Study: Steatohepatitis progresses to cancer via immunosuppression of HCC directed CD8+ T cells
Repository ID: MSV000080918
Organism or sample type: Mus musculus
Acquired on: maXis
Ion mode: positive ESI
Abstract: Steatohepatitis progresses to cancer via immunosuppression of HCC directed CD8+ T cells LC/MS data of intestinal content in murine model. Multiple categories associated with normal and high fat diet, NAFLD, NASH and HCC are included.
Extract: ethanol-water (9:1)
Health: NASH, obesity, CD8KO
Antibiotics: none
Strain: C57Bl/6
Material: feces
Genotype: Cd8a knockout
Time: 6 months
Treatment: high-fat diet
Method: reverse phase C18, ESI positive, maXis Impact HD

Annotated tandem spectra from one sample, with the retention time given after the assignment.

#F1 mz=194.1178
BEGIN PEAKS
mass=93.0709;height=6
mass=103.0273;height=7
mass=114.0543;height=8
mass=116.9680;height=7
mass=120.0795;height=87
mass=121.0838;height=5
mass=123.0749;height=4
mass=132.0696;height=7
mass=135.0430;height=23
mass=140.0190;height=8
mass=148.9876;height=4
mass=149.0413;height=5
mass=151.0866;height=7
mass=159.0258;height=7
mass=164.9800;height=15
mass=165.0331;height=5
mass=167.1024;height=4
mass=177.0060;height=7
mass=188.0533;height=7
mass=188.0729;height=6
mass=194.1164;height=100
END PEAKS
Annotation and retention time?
Peaks explained: 135.0430 C8H7O2+, 120.0795 C8H10N+. Likely formula C11H15NO2 ([M+H]+, ion C11H16NO2+). (p = 0.96). RT 2.5 min.
Chance of each structure for C11H15NO2 [M+H]+: 0.08 Ethyl L-phenylalanate, CCOC(=O)C(N)Cc1ccccc1 | 0.06 COCCc1ccc(NC(C)=O)cc1 (in silico) | 0.86 none of these

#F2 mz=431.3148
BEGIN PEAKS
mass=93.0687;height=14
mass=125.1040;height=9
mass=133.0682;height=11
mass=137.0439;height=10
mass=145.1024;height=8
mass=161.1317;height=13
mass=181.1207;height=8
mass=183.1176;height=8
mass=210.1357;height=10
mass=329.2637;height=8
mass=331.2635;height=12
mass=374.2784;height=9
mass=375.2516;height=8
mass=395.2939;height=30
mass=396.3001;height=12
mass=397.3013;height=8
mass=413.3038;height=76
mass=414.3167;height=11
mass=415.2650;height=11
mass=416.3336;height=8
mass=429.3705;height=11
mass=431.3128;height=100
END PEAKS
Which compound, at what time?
Fragments: 413.3038 C27H41O3+, 395.2939 C27H39O2+, 93.0687 C7H9+. The ion is C27H43O4+. (p = 0.93). RT 6.0 min.

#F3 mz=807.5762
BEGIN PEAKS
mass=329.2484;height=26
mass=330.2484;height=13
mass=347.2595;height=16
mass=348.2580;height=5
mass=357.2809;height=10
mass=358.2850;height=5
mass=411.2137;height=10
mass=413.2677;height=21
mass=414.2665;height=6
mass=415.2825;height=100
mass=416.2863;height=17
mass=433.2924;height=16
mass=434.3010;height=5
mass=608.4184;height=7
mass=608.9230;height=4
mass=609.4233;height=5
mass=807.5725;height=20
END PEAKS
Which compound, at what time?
Peaks explained: 413.2677 C26H37O4+, 329.2484 C22H33O2+. The ion is C48H80NaO8+. Class: Steroids and steroid derivatives. (p = 1.00). RT 6.8 min.

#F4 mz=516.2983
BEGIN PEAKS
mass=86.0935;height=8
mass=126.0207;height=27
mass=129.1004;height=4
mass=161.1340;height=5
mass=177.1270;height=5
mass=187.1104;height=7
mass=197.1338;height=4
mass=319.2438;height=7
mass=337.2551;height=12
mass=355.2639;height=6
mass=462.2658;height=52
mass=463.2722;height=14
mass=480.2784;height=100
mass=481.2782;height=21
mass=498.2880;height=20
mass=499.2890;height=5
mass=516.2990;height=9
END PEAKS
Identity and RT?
Assigned ions: 480.2784 C26H42NO5S+, 462.2658 C26H40NO4S+. Formula C26H45NO7S, ion [M+H]+. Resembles taurohyocholic acid (CC(CCC(=O)NCCS(=O)(=O)O)C1CCC2C3C(O)C(O)C4CC(O)CCC4(C)C3CCC12C) but not peak for peak; possibly an isomer. Class: Steroids and steroid derivatives. RT 3.9 min.

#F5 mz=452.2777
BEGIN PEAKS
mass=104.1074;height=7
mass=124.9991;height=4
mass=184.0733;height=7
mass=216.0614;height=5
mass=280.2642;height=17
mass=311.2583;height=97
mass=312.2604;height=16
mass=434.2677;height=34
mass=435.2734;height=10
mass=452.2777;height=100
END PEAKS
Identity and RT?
Fragments: 434.2677 C21H41NO6P+, 311.2583 C19H35O3+, 280.2642 C18H34NO+, 216.0614 C5H15NO6P+, 184.0733 C5H15NO4P+, 104.1074 C5H14NO+. The ion is C21H43NO7P+. Class: Glycerophospholipids. (p = 1.00). RT 6.9 min.

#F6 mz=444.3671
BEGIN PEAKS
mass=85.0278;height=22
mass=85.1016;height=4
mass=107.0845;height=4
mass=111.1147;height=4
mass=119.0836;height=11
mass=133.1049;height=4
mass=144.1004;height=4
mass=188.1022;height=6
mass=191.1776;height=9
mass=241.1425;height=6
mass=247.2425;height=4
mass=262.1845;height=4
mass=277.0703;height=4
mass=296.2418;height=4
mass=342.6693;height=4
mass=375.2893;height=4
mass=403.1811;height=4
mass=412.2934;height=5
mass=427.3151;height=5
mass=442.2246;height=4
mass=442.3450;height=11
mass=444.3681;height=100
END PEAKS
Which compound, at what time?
CAR 18:0;O, C25H49NO5, [M+H]+; acylcarnitine by its class-specific fragments. The places of the oxygens and of any double bond are not determined. RT 6.6 min.

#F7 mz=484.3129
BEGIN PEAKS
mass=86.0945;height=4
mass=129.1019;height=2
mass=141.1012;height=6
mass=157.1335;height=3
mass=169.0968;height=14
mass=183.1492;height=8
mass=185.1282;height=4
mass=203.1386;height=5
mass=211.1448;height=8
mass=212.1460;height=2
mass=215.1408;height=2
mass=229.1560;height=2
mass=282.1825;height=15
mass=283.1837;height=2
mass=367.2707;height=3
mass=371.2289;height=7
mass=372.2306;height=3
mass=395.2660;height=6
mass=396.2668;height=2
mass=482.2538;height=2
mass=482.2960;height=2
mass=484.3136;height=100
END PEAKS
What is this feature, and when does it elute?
Assigned ions: 183.1492 C10H19N2O+, 169.0968 C8H13N2O2+. Likely formula C23H41N5O6 ([M+H]+, ion C23H42N5O6+). Class: Polypeptides. (p = 0.94). RT 2.7 min.
Chance of each structure for C23H41N5O6 [M+H]+: 0.09 CCC(C)C(N)C(=O)N1CCCC1C(=O)NC(C)C(=O)NC(C(=O)NC(C)C(=O)O)C(C)CC (in silico) | 0.03 CCC(C)C(NC(=O)C(C)NC(=O)C1CCCN1C(=O)C(N)CC(C)C)C(=O)NC(C)C(=O)O (in silico) | 0.88 none of these

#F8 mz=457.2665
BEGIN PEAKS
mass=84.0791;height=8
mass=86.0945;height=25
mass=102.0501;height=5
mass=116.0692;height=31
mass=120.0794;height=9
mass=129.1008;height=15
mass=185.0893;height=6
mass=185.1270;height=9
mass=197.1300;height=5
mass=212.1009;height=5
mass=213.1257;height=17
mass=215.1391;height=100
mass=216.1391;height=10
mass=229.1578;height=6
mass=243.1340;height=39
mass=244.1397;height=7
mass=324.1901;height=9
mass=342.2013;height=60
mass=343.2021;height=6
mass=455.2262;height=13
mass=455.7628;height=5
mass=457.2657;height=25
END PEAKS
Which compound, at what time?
Main product ions: 342.2013 C16H28N3O5+, 243.1340 C11H19N2O4+, 215.1391 C10H19N2O3+, 116.0692 C5H10NO2+. Likely formula C21H36N4O7 ([M+H]+, ion C21H37N4O7+). Class: Carboxylic acids and derivatives. (p = 0.96). RT 2.7 min.
Chance of each structure for C21H36N4O7 [M+H]+: 0.07 CC(C)CC(NC(=O)C(N)CCC(=O)O)C(=O)NC(C(=O)N1CCCC1C(=O)O)C(C)C (in silico) | 0.06 CCC(C)C(NC(=O)C(N)CCC(=O)O)C(=O)NC(C(=O)N1CCCC1C(=O)O)C(C)C (in silico) | 0.87 none of these

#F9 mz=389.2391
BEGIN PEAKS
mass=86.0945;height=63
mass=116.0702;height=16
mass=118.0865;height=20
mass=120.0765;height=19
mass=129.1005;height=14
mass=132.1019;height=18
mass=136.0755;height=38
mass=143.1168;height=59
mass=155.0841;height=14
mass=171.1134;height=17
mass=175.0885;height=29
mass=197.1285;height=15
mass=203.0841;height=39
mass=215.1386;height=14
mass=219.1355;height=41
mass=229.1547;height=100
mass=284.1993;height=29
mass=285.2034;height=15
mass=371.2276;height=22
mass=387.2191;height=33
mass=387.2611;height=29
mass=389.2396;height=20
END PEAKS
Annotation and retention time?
Main product ions: 229.1547 C11H21N2O3+, 143.1168 C7H15N2O+. Likely formula C17H32N4O6 ([M+H]+, ion C17H33N4O6+). Class: Polypeptides. (p = 0.94). RT 2.5 min.

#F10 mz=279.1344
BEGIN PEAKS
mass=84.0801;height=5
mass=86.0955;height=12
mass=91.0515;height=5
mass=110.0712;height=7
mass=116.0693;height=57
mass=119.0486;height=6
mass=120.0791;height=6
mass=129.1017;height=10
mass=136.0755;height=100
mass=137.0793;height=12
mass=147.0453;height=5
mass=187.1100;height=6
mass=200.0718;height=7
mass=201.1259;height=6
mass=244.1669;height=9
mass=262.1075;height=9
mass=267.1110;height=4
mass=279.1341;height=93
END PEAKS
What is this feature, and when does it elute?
Fragment formulas: 262.1075 C14H16NO4+, 136.0755 C8H10NO+, 116.0693 C5H10NO2+, 86.0955 C5H12N+. [M+H]+ of C14H18N2O4. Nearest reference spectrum tyrosyl-proline, C1CC(C(=O)O)N(C(=O)C(N)Cc2ccc(O)cc2)C1; the fit is partial, so an isomer is as likely. Class: Organic acids and derivatives / Carboxylic acids and derivatives. RT 1.8 min.

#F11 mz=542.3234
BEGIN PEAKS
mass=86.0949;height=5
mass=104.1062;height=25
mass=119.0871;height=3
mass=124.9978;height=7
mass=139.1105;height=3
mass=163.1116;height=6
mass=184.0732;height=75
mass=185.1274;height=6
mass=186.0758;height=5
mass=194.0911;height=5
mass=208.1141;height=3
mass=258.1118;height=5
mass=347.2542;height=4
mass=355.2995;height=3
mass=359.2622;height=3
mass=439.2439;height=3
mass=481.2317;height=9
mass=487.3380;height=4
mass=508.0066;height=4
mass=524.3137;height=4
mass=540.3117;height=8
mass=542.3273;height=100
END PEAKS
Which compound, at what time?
Peaks explained: 184.0732 C5H15NO4P+, 104.1062 C5H14NO+. lysophosphatidylcholine; LPC 20:5; C28H48NO7P; [M+H]+. The chain is known only by its carbons and double bonds. RT 6.9 min.

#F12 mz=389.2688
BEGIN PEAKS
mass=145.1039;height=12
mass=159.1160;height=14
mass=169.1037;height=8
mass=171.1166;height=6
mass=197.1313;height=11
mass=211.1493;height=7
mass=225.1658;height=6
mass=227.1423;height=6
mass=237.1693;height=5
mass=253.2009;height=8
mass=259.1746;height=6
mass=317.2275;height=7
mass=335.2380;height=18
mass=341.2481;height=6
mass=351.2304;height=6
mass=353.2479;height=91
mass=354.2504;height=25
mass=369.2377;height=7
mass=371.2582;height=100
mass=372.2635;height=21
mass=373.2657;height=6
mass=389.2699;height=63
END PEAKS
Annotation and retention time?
Main product ions: 371.2582 C24H35O3+, 353.2479 C24H33O2+, 341.2481 C23H33O2+, 227.1423 C16H19O+, 197.1313 C15H17+, 159.1160 C12H15+. The ion is C24H37O4+. Class: Steroids and steroid derivatives. (p = 1.00). RT 4.2 min.
Chance of each structure: 0.04 3beta-Hydroxy-11-oxo-5beta-chol-8-en-24-oic Acid, CC(CCC(=O)O)C1CCC2C3=C(C(=O)CC21C)C1(C)CCC(O)CC1CC3 as [M+H]+ | 0.04 3,12-Diketocholanic acid, CC(CCC(=O)O)C1CCC2C3CCC4CC(=O)CCC4(C)C3CC(=O)C12C as [M+H]+ | 0.03 3beta,7alpha,12alpha-Trihydroxychol-5-en-24-oic Acid, CC(CCC(=O)O)C1CCC2C3C(O)C=C4CC(O)CCC4(C)C3CC(O)C12C as [M+H-H2O]+ | 0.89 none of these

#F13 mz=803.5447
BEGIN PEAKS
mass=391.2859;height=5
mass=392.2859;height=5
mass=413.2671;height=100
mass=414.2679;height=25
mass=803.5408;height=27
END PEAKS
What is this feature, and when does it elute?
The ion is C48H76NaO8+. Class: Steroids and steroid derivatives. (p = 1.00). RT 6.3 min.

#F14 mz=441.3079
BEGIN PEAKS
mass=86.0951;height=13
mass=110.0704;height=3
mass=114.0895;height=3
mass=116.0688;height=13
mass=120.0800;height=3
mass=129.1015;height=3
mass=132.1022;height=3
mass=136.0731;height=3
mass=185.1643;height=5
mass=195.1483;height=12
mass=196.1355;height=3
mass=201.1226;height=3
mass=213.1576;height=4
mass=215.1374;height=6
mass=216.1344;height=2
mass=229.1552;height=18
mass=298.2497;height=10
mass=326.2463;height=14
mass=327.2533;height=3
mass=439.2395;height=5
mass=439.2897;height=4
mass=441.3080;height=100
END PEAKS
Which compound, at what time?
Assigned ions: 229.1552 C11H21N2O3+, 215.1374 C10H19N2O3+, 213.1576 C11H21N2O2+, 195.1483 C11H19N2O+, 185.1643 C10H21N2O+, 86.0951 C5H12N+. Likely formula C22H40N4O5 ([M+H]+, ion C22H41N4O5+). (p = 0.91). RT 2.8 min.

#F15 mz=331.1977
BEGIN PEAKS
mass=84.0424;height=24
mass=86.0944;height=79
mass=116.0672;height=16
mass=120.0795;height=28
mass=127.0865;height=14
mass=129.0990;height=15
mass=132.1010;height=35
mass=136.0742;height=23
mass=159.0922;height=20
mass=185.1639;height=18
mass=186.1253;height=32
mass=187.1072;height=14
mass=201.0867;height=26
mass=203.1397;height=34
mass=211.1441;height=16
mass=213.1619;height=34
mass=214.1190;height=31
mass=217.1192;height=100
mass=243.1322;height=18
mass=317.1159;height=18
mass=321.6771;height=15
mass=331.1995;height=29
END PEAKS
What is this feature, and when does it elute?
Fragments: 132.1010 C6H14NO2+, 120.0795 C8H10N+. Likely formula C14H26N4O5 ([M+H]+, ion C14H27N4O5+). (p = 0.96). RT 1.8 min.

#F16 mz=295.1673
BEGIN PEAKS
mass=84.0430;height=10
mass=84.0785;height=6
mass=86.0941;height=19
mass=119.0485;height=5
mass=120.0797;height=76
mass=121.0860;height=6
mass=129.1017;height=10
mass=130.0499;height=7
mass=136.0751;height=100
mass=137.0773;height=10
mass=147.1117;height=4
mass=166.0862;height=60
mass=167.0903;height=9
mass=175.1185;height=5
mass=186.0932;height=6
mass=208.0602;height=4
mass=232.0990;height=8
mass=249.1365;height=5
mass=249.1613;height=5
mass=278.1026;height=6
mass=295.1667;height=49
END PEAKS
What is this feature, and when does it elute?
Characteristic ions: 136.0751 tyrosine immonium, 120.0797 phenylalanine immonium. C15H22N2O4, [M+H]+: H-Tyr-Leu-OH or an isomer (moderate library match). CC(C)CC(NC(=O)C(N)Cc1ccc(O)cc1)C(=O)O. Class: Carboxylic acids and derivatives. RT 2.0 min.

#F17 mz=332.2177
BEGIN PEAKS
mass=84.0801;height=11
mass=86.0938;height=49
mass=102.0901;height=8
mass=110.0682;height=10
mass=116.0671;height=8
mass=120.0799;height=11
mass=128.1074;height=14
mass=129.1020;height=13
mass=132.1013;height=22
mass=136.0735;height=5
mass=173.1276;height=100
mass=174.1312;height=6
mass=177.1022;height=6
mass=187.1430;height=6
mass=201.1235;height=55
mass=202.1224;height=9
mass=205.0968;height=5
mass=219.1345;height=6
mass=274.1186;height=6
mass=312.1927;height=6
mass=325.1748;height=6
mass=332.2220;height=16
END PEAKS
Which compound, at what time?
Fragment formulas: 201.1235 C9H17N2O3+, 173.1276 C8H17N2O2+, 132.1013 C6H14NO2+. Likely formula C15H29N3O5 ([M+H]+, ion C15H30N3O5+). Class: Carboxylic acids and derivatives. (p = 0.95). RT 2.6 min.
Chance of each structure for C15H29N3O5 [M+H]+: 0.23 Ser-Leu-Leu, CC(C)CC(NC(=O)C(CC(C)C)NC(=O)C(N)CO)C(=O)O | 0.09 Ser-Leu-Ile, CCC(C)C(NC(=O)C(CC(C)C)NC(=O)C(N)CO)C(=O)O | 0.07 Ser-Ile-Leu, CCC(C)C(NC(=O)C(N)CO)C(=O)NC(CC(C)C)C(=O)O | 0.05 Ser-Ile-Ile, CCC(C)C(NC(=O)C(NC(=O)C(N)CO)C(C)CC)C(=O)O | 0.56 none of these

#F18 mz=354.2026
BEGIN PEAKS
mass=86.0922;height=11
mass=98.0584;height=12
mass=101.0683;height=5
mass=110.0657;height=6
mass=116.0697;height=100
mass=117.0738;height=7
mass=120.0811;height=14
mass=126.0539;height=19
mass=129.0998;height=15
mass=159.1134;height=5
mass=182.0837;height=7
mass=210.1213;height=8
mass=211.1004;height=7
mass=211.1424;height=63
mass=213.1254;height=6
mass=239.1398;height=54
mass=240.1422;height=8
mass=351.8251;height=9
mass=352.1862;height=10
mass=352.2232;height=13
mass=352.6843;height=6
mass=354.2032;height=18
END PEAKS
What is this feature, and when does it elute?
Assigned ions: 213.1254 C15H17O+, 211.1424 C11H19N2O2+, 126.0539 C6H8NO2+, 120.0811 C8H10N+, 116.0697 C5H10NO2+. Likely formula C17H27N3O5 ([M+H]+, ion C17H28N3O5+). Class: Carboxylic acids and derivatives. (p = 0.93). RT 2.9 min.
Chance of each structure for C17H27N3O5 [M+H]+: 0.12 CCC(C)C(NC(=O)C1CCCN1C=O)C(=O)N1CCCC1C(=O)O (in silico) | 0.06 CC(C)CC(NC(=O)C1CCCN1C=O)C(=O)N1CCCC1C(=O)O (in silico) | 0.82 none of these
